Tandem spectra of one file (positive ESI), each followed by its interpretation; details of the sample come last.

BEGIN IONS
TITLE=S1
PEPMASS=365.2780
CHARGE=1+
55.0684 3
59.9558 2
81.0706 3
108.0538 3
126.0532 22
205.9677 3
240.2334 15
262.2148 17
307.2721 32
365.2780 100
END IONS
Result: [M+Na]+ of C19H38N2O3: Lauramidopropyl betaine, CCCCCCCCCCCC(=O)NCCC[N+](C)(C)CC(=O)[O-], or an isomer much like it. Likely class: Carboxylic acids and derivatives. It comes off at 3.5 min.
Structure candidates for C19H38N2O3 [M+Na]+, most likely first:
Lauramidopropyl betaine, CCCCCCCCCCCC(=O)NCCC[N+](C)(C)CC(=O)[O-], p=0.93
something else, p=0.07
Peak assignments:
81.0706 = C6H9+
126.0532 = C4H9NNaO2+
240.2334 = C15H30NO+
262.2148 = C15H29NNaO+
307.2721 = C17H36N2NaO+ loss of C2H2O2
365.2780 = precursor

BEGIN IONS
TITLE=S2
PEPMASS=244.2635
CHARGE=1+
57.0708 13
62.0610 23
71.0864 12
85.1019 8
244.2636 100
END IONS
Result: Composition C15H34NO+; not identified further. It comes off at 3.6 min.
Peak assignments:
57.0708 = C4H9+
62.0610 = C2H8NO+
71.0864 = C5H11+
85.1019 = C6H13+
244.2636 = precursor

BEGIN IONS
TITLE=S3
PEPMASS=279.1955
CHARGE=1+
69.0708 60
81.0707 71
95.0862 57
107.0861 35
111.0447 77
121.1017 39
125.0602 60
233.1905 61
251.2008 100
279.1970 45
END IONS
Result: Composition C17H27O3+; not identified further. It comes off at 3.9 min.
Peak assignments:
69.0708 = C5H9+
81.0707 = C6H9+
95.0862 = C7H11+
107.0861 = C8H11+
111.0447 = C6H7O2+
125.0602 = C7H9O2+
233.1905 = C16H25O+ loss of CH2O2
251.2008 = C16H27O2+ loss of CO
279.1970 = precursor

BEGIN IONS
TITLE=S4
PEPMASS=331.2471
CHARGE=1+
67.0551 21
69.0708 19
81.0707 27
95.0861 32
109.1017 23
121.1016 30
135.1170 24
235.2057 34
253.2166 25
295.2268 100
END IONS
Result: Likely formula C18H34O5 ([M+H]+, ion C18H35O5+). It comes off at 3.8 min.
Peak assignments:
67.0551 = C5H7+
69.0708 = C5H9+
81.0707 = C6H9+
95.0861 = C7H11+
109.1017 = C8H13+
135.1170 = C10H15+
235.2057 = C16H27O+ loss of C2H8O4
253.2166 = C16H29O2+ loss of C2H6O3
295.2268 = C18H31O3+ loss of 2 H2O

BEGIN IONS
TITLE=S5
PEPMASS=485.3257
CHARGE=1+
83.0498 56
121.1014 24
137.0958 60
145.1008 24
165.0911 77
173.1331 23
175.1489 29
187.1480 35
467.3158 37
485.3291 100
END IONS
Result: Likely formula C30H44O5 ([M+H]+, ion C30H45O5+). It comes off at 3.6 min.
Structure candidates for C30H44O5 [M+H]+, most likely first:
Fupenzic acid, CC1CCC2(C(=O)O)CCC3(C)C(=CCC4C5(C)C=C(O)C(=O)C(C)(C)C5CCC43C)C2C1(C)O, p=0.22
CC12CCC3C(C)(CCC(O)C3(C)C(=O)O)C1CCC1C(=CC(=O)C3C(C)(C)C(=O)CCC13C)C2 (in silico), p=0.10
CC1CCC2(C(=O)O)CCC3(C)C(=CC(=O)C4C5(C)CCC(=O)C(C)(C)C5CCC43C)C2C1(C)O, p=0.03
something else, p=0.65
Peak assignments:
83.0498 = C5H7O+
137.0958 = C9H13O+
145.1008 = C11H13+
165.0911 = C10H13O2+
173.1331 = C13H17+
175.1489 = C13H19+
187.1480 = C14H19+
467.3158 = C30H43O4+ loss of H2O
485.3291 = precursor

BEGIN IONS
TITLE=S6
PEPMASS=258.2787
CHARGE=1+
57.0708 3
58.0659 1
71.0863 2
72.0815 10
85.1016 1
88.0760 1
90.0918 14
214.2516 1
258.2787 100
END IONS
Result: Likely formula C16H36NO ([M]+, ion C16H36NO+). Likely class: Organonitrogen compounds. It comes off at 3.5 min.
Structure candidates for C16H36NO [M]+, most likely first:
dodecyl-(2-hydroxyethyl)-dimethylazanium, CCCCCCCCCCCC[N+](C)(C)CCO, p=0.59
something else, p=0.41
Peak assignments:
57.0708 = C4H9+
71.0863 = C5H11+
72.0815 = C4H10N+
88.0760 = C4H10NO+
90.0918 = C4H12NO+
258.2787 = precursor

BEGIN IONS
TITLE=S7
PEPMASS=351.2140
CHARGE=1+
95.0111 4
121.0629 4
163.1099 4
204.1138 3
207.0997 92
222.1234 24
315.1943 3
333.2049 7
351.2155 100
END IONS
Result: Likely formula C18H32O5 ([M+Na]+, ion C18H32NaO5+). It comes off at 3.7 min.
Peak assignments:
95.0111 = C3H4NaO2+
163.1099 = C9H16NaO+
207.0997 = C10H16NaO3+
333.2049 = C18H30NaO4+ loss of H2O
351.2155 = precursor

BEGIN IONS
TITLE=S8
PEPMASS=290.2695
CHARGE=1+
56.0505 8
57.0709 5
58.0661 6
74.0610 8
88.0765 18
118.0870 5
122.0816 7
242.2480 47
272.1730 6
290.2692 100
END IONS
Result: Composition C16H36NO3+; not identified further. Likely class: Organonitrogen compounds. It comes off at 3.5 min.
Peak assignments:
56.0505 = C3H6N+
57.0709 = C4H9+
58.0661 = C3H8N+
74.0610 = C3H8NO+
88.0765 = C4H10NO+
118.0870 = C5H12NO2+
122.0816 = C4H12NO3+
242.2480 = C15H32NO+ loss of CH4O2
290.2692 = precursor

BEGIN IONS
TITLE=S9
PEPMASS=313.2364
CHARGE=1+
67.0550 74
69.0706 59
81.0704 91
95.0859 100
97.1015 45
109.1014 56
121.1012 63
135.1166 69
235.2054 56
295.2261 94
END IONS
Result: Composition C18H33O4+; not identified further. It comes off at 3.8 min.
Peak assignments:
67.0550 = C5H7+
69.0706 = C5H9+
81.0704 = C6H9+
95.0859 = C7H11+
97.1015 = C7H13+
109.1014 = C8H13+
135.1166 = C10H15+
235.2054 = C16H27O+ loss of C2H6O3

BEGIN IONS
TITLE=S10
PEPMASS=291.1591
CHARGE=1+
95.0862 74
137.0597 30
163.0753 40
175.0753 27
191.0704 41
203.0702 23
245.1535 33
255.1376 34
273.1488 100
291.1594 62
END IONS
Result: Composition C17H23O4+; not identified further. It comes off at 3.9 min.
Structure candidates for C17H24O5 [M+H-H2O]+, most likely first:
Soudanone E, Cc1c(O)cc(O)c2c1CC(CCCCCC(C)O)OC2=O, p=0.09
Soudanone F, Cc1c(O)cc(O)c2c1CC(CCCCCCCO)OC2=O, p=0.05
something else, p=0.86
Peak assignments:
95.0862 = C7H11+
137.0597 = C8H9O2+
163.0753 = C10H11O2+
175.0753 = C11H11O2+
191.0704 = C11H11O3+
203.0702 = C12H11O3+ loss of C5H12O
245.1535 = C16H21O2+ loss of CH2O2
255.1376 = C17H19O2+ loss of 2 H2O
273.1488 = C17H21O3+ loss of H2O
291.1594 = precursor

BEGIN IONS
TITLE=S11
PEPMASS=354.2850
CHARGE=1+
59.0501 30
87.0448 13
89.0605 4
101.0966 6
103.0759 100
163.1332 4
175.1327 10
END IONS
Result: Likely formula C17H36O6 ([M+NH4]+, ion C17H40NO6+). Likely class: Organooxygen compounds. It comes off at 4.1 min.
Structure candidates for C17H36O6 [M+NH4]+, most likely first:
CCCCOCCOCCOCOCCOCCOCCCC, p=0.42
something else, p=0.58
Peak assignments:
59.0501 = C3H7O+
87.0448 = C4H7O2+
101.0966 = C6H13O+
103.0759 = C5H11O2+
163.1332 = C8H19O3+
175.1327 = C9H19O3+

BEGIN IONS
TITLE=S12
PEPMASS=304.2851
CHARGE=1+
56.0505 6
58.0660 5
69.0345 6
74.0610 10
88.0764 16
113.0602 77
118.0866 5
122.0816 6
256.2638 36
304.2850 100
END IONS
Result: Composition C17H38NO3+; not identified further. Likely class: Organonitrogen compounds. It comes off at 3.7 min.
Peak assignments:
56.0505 = C3H6N+
58.0660 = C3H8N+
69.0345 = C4H5O+
74.0610 = C3H8NO+
88.0764 = C4H10NO+
113.0602 = C6H9O2+
118.0866 = C5H12NO2+
122.0816 = C4H12NO3+
256.2638 = C16H34NO+ loss of CH4O2
304.2850 = precursor

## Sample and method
Source: Bruguiera cylindrica
Acquired on: Q Exactive
Method: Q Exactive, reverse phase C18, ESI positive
Material: leaves
Extract: ethyl acetate (100%)
Study: sdiv ecometabolomics toydataset
